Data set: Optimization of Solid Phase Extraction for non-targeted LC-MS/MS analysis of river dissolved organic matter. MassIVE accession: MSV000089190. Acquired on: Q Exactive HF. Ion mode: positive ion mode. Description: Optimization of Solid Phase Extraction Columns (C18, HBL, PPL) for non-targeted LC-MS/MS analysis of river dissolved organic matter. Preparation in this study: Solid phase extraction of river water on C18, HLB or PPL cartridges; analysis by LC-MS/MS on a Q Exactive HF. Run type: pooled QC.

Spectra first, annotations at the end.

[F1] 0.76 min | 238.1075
(152.1071 72) C9H14NO+ / (163.0990 44) / (164.1065 87) C10H14NO+ / (166.0864 70) C9H12NO2+ / (176.1067 69) C11H14NO+ / (192.1017 113) C11H14NO2+ / (194.1180 46) C11H16NO2+ / (218.8003 82) / (220.0968 486) C12H14NO3+ / (238.1073 999) precursor
[F2] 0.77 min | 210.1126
(68.9146 53) / (79.9253 65) / (109.9452 57) / (130.9823 65) / (164.1071 999) C10H14NO+ / (167.9221 59) / (174.9547 65) / (192.1015 94) C11H14NO2+ / (203.9365 73) / (210.1121 602) precursor
[F3] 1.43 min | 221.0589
(73.0474 64) / (91.0579 84) / (107.0608 19) / (108.0684 75) C6H8N2+• / (169.0636 23) / (185.0822 229) C10H9N4+ / (186.0900 680) C10H10N4+• / (221.0588 999) precursor
[F4] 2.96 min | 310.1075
(118.9241 54) / (210.0552 82) C13H8NO2+ / (238.0867 515) C15H12NO2+ / (282.0761 577) C16H12NO4+ / (303.3341 64) / (310.1075 999) precursor
[F5] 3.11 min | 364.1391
(151.0993 43) / (164.1068 47) C10H14NO+ / (178.0862 379) C10H12NO2+ / (179.0948 52) / (180.1020 152) C10H14NO2+ / (188.1070 582) C12H14NO+ / (206.1176 125) C12H16NO2+ / (212.1068 67) C14H14NO+ / (218.1000 111) / (228.0656 899) C13H10NO3+ / (228.1013 176) C14H14NO2+ / (244.0977 42) C14H14NO3+ / (246.0764 306) C13H12NO4+ / (256.0968 607) C15H14NO3+ / (272.0920 90) C15H14NO4+ / (274.1071 551) C15H16NO4+ / (284.1278 42) C17H18NO3+ / (300.0867 123) C16H14NO5+ / (303.3226 44) / (318.0972 999) C16H16NO6+ / (336.1090 116) C16H18NO7+ / (346.1291 46) C18H20NO6+
[F6] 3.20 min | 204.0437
(51.0098 8) / (51.0121 7) / (68.0502 9) C4H6N+ / (81.0452 46) C4H5N2+ / (95.0609 103) C5H7N2+ / (122.0714 140) C6H8N3+ / (124.0879 7) C6H10N3+ / (125.0709 16) C6H9N2O+ / (165.2088 5) / (186.0331 27) C6H8N3O2S+ / (204.0437 999) precursor
[F7] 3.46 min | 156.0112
(65.0392 347) C5H5+ / (68.0501 203) C4H6N+ / (78.0343 23) / (79.0185 32) / (80.0500 42) C5H6N+ / (92.0499 995) C6H6N+ / (96.0449 30) / (108.0447 999) C6H6NO+ / (110.0603 301) / (120.0559 31) / (156.0113 49) precursor
[F8] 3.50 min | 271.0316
(65.0393 21) C5H5+ / (68.0501 48) C4H6N+ / (92.0500 311) C6H6N+ / (108.0447 440) C6H6NO+ / (110.0604 28) C6H8NO+ / (116.0280 58) C3H6N3S+ / (156.0114 999) C6H6NO2S+ / (271.0319 47) precursor
[F9] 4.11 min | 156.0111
(65.0392 352) C5H5+ / (68.0501 214) C4H6N+ / (78.0343 20) / (79.0185 31) / (80.0501 32) / (92.0499 994) C6H6N+ / (96.0449 25) / (108.0447 999) C6H6NO+ / (110.0604 290) / (120.0554 37) / (156.0112 50) precursor
[F10] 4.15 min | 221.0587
(73.0474 13) / (91.0578 17) / (107.0606 19) / (108.0685 69) C6H8N2+• / (169.0639 19) / (185.0821 214) C10H9N4+ / (186.0899 626) C10H10N4+• / (217.1388 13) / (221.0588 999) precursor
[F11] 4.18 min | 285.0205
(65.0392 25) C5H5+ / (68.0500 49) C4H6N+ / (92.0499 302) C6H6N+ / (108.0447 455) C6H6NO+ / (110.0602 27) C6H8NO+ / (130.0166 55) C4H5ClN3+ / (156.0113 999) C6H6NO2S+ / (285.0205 57) precursor
[F12] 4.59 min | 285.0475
(68.0499 76) C4H6N+ / (92.0500 237) C6H6N+ / (108.0446 425) C6H6NO+ / (116.0713 26) / (130.0422 37) / (137.0425 27) / (156.0113 999) C6H6NO2S+ / (175.8286 28) / (245.0608 32) / (268.9768 32) / (270.9753 40) / (285.0470 54) precursor
[F13] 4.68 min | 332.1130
(162.0916 90) C10H12NO+ / (170.0812 100) C8H12NO3+ / (172.1128 47) C12H14N+ / (189.1167 53) / (194.1178 260) / (200.1064 115) C13H14NO+ / (201.1144 288) C13H15NO+• / (217.1098 65) C13H15NO2+• / (228.1014 68) C14H14NO2+ / (244.0961 73) / (245.1048 127) C14H15NO3+• / (255.0896 86) C15H13NO3+• / (272.0925 370) C15H14NO4+ / (273.0996 76) C15H15NO4+• / (278.0016 44) / (290.1029 210) C15H16NO5+ / (332.1128 999) precursor
[F14] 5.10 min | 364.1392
(140.1461 24) / (153.0460 27) / (176.1070 357) C11H14NO+ / (188.1061 38) / (194.0805 42) C10H12NO3+ / (204.1017 105) C12H14NO2+ / (212.1067 34) C14H14NO+ / (222.1126 282) C12H16NO3+ / (250.1064 189) / (256.0970 31) C15H14NO3+ / (258.1494 40) C16H20NO2+ / (292.1192 28) C15H18NO5+ / (332.2918 27) / (364.1388 999) precursor
[F15] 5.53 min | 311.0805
(68.0501 40) C4H6N+ / (92.0500 308) C6H6N+ / (108.0447 481) C6H6NO+ / (110.0603 23) C6H8NO+ / (127.0503 35) C5H7N2O2+ / (154.0613 49) C6H8N3O2+ / (155.0690 76) / (156.0115 830) C6H6NO2S+ / (156.0768 999) C6H10N3O2+ / (173.0586 55) / (218.0231 142) C6H8N3O4S+ / (230.0798 49) / (245.1034 219) C12H13N4O2+ / (311.0807 696) precursor
[F16] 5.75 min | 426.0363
(92.0501 50) C6H6N+ / (108.0449 209) C6H6NO+ / (116.0279 62) C3H6N3S+ / (140.0160 21) / (156.0114 999) C6H6NO2S+ / (156.0809 71) C11H10N+ / (183.0921 45) / (247.0529 53) / (311.0151 53) C12H11N2O4S2+ / (329.0265 160) C10H11N5O4S2+•
[F17] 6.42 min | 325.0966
(68.0499 56) C4H6N+ / (92.0499 166) C6H6N+ / (108.0447 370) C6H6NO+ / (110.0601 28) C6H8NO+ / (142.0610 445) C5H8N3O2+ / (156.0113 999) C6H6NO2S+ / (169.0845 24) / (170.0922 274) C7H12N3O2+ / (204.0075 44) / (216.0637 28) / (231.0865 74) / (297.0650 171) / (325.0962 370) precursor
[F18] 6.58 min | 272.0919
(59.9385 35) / (144.0807 52) C10H10N+ / (148.0755 43) C9H10NO+ / (157.0880 42) / (160.1125 83) / (163.1001 50) / (172.0756 71) C11H10NO+ / (172.1120 243) C12H14N+ / (174.0911 50) C11H12NO+ / (176.0700 49) C10H10NO2+ / (176.1072 54) / (181.8363 31) / (188.0715 47) C11H10NO2+ / (188.1073 297) C12H14NO+ / (200.1070 792) C13H14NO+ / (202.0867 82) C12H12NO2+ / (204.1018 122) / (216.1022 151) C13H14NO2+ / (228.1019 528) C14H14NO2+ / (244.0970 282) C14H14NO3+ / (254.0805 52) / (272.0917 999) precursor
[F19] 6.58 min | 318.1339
(57.9200 26) / (98.8524 32) / (172.1118 50) C12H14N+ / (187.1015 31) / (188.1072 33) / (200.1073 159) C13H14NO+ / (202.0864 34) / (216.1009 42) / (228.1021 189) C14H14NO2+ / (244.0966 60) C14H14NO3+ / (252.9281 31) / (254.0835 37) / (272.0916 967) C15H14NO4+ / (290.1021 999) C15H16NO5+ / (290.1390 47) C16H20NO4+ / (318.1341 58) precursor
[F20] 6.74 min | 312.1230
(210.0920 44) C14H12NO+ / (212.0705 147) C13H10NO2+ / (238.0849 26) / (240.1020 298) C15H14NO2+ / (256.0610 17) / (266.0811 176) C16H12NO3+ / (284.0919 515) C16H14NO4+ / (312.1227 999) precursor
[F21] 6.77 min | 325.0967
(55.0548 34) / (79.0545 56) C6H7+ / (82.0655 120) C5H8N+ / (106.0656 420) C7H8N+ / (107.0732 96) / (122.0603 786) C7H8NO+ / (156.0769 999) C6H10N3O2+ / (170.0270 770) C7H8NO2S+ / (218.0229 137) C6H8N3O4S+ / (259.1178 155) / (325.0969 534) precursor
[F22] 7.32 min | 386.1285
(50.9958 50) / (57.0328 53) C3H5O+ / (61.9964 53) / (108.0443 59) C6H6NO+ / (143.8700 53) / (156.0110 94) C6H6NO2S+ / (229.1082 986) C12H13N4O+ / (230.1167 402) C12H14N4O+• / (231.1237 437) C12H15N4O+ / (320.1513 76) C18H18N5O+ / (386.1278 999) precursor
[F23] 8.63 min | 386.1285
(92.0496 45) C6H6N+ / (106.0657 74) C7H8N+ / (108.0448 101) C6H6NO+ / (125.0581 21) / (156.0113 147) C6H6NO2S+ / (157.0484 47) / (202.0977 45) C11H12N3O+ / (215.0931 79) C11H11N4O+ / (229.1084 900) C12H13N4O+ / (230.1163 373) C12H14N4O+• / (231.1242 435) C12H15N4O+ / (245.1040 46) / (293.0703 74) C12H13N4O3S+ / (305.1274 31) / (311.0806 42) / (320.1509 87) / (386.1282 999) precursor
[F24] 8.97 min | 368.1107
(173.8195 48) / (239.0712 50) C15H11O3+ / (295.0807 142) C15H14NNaO4+• / (322.1034 454) / (323.0741 74) / (323.1127 999) C17H18NNaO4+• / (334.1031 80) / (350.0998 553) C18H17NNaO5+ / (355.1011 74) / (368.1109 615) precursor
[F25] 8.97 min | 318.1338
(112.0009 43) / (163.0992 454) C10H13NO+• / (173.8717 38) / (188.1057 49) / (200.1068 56) C13H14NO+ / (216.1029 55) C13H14NO2+ / (228.1026 135) C14H14NO2+ / (230.0448 52) C12H8NO4+ / (244.0600 81) C13H10NO4+ / (244.0966 119) C14H14NO3+ / (254.0826 57) C15H12NO3+ / (262.1079 115) C14H16NO4+ / (272.0667 25) / (272.0916 999) C15H14NO4+ / (290.1023 712) C15H16NO5+ / (290.1385 69) C16H20NO4+ / (299.1211 40) / (318.1331 575) precursor

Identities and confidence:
F1 (238.1075): Ion C12H16NO4+, likely [M+H]+ of C12H15NO4; structure open.
F2 (210.1126): Composition C11H16NO3+; not identified further.
F3 (221.0589): Ion C10H10ClN4+, likely [M+H]+ of C10H9ClN4; structure open.
Structure candidates for C10H9ClN4 [M+H]+, most likely first: 15% 4-N-(6-chloropyridazin-3-yl)benzene-1,4-diamine, Nc1ccc(Nc2ccc(Cl)nn2)cc1; 4% 4-N-(5-chloropyrimidin-2-yl)benzene-1,4-diamine, Nc1ccc(Nc2ncc(Cl)cn2)cc1; 3% Nc1ccc(Nc2nccc(Cl)n2)cc1 (in silico); 78% other
F4 (310.1075): Composition C18H16NO4+; not identified further.
Structure candidates for C18H15NO4 [M+H]+, most likely first: 8% ethyl 4-(1,3-dioxo-4H-isoquinolin-2-yl)benzoate, CCOC(=O)c1ccc(N2C(=O)Cc3ccccc3C2=O)cc1; 3% ethyl 2-(4-hydroxyphenyl)-4-oxoquinoline-1-carboxylate, CCOC(=O)n1c(-c2ccc(O)cc2)cc(=O)c2ccccc21; 3% ethyl N-(2-oxo-3-phenylchromen-7-yl)carbamate, CCOC(=O)Nc1ccc2cc(-c3ccccc3)c(=O)oc2c1; 86% other
F5 (364.1391): Composition C18H22NO7+; not identified further.
F6 (204.0437): Composition C6H10N3O3S+; not identified further.
F7 (156.0112): Composition C6H6NO2S+; not identified further. Class: Benzene and substituted derivatives.
F8 (271.0316): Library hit: sulfamethizole; C9H10N4O2S2; [M+H]+; s1c(C)nnc1NS(=O)(=O)c1ccc(N)cc1.
F9 (156.0111): Composition C6H6NO2S+; not identified further. Class: Benzene and substituted derivatives.
F10 (221.0587): Ion C10H10ClN4+, likely [M+H]+ of C10H9ClN4; structure open.
Structure candidates for C10H9ClN4 [M+H]+, most likely first: 15% 4-N-(6-chloropyridazin-3-yl)benzene-1,4-diamine, Nc1ccc(Nc2ccc(Cl)nn2)cc1; 4% 4-N-(5-chloropyrimidin-2-yl)benzene-1,4-diamine, Nc1ccc(Nc2ncc(Cl)cn2)cc1; 3% Nc1ccc(Nc2nccc(Cl)n2)cc1 (in silico); 78% other
F11 (285.0205): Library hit: Sulfachloropyridazine; C10H9ClN4O2S; [M+H]+; Nc1ccc(S(=O)(=O)Nc2ccc(Cl)nn2)cc1. Belongs to Benzenoids > Benzene and substituted derivatives.
F12 (285.0475): Putatively Sulfaethidole (C10H12N4O2S2, [M+H]+): CCc1nnc(NS(=O)(=O)c2ccc(N)cc2)s1
F13 (332.1130): Best ion formula, uncertain: C17H18NO6+.
F14 (364.1392): Composition C18H22NO7+; not identified further.
F15 (311.0805): [M+H]+ of Sulfadimethoxine (C12H14N4O4S); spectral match. COc1cc(NS(=O)(=O)c2ccc(N)cc2)nc(OC)n1 Ambiguous: Sulfadoxine (COc1ncnc(NS(=O)(=O)c2ccc(N)cc2)c1OC) fits too. Belongs to Benzenoids > Benzene and substituted derivatives.
F16 (426.0363): Ion C15H16N5O4S3+, likely [M+H]+ of C15H15N5O4S3; structure open. Class: Benzene and substituted derivatives.
Structure candidates for C15H15N5O4S3 [M+H]+, most likely first: 22% Cc1nnc(NS(=O)(=O)c2ccc(NS(=O)(=O)c3ccc(N)cc3)cc2)s1 (in silico); 78% other
F17 (325.0966): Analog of sulfacytine (CCn1ccc(NS(=O)(=O)c2ccc(N)cc2)nc1=O); mass difference +30.0106, +CH2O. (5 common, 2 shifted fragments) Ion C13H17N4O4S+, neutral C13H16N4O4S. The formula is firmer than the structure.
F18 (272.0919): Composition C15H14NO4+; not identified further.
F19 (318.1339): Ion C17H20NO5+, likely [M+H]+ of C17H19NO5; structure open.
F20 (312.1230): Composition C18H18NO4+; not identified further.
F21 (325.0967): Ion C13H17N4O4S+, likely [M+H]+ of C13H16N4O4S; structure open. Class: Benzene and substituted derivatives.
Structure candidates for C13H16N4O4S [M+H]+, most likely first: 15% CNc1ccc(S(=O)(=O)Nc2cc(OC)nc(OC)n2)cc1 (in silico); 85% other
F22 (386.1285): Ion C18H20N5O3S+, likely [M+H]+ of C18H19N5O3S; structure open.
Structure candidates for C18H19N5O3S [M+H]+, most likely first: 11% Nc1ccc(S(=O)(=O)Nc2nc3ccccc3nc2N2CCOCC2)cc1; 89% other
F23 (386.1285): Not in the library, but it fragments like Sulfapyrazole (Cc1cc(NS(=O)(=O)c2ccc(N)cc2)n(-c2ccccc2)n1) offset by +57.0215 = +C2H3NO. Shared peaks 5, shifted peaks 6. Likely C18H19N5O3S, observed as [M+H]+. The link is tentative.
F24 (368.1107): Composition C18H19NNaO6+; not identified further. This ion alone may not settle the call.
F25 (318.1338): Best ion formula, uncertain: C17H20NO5+.
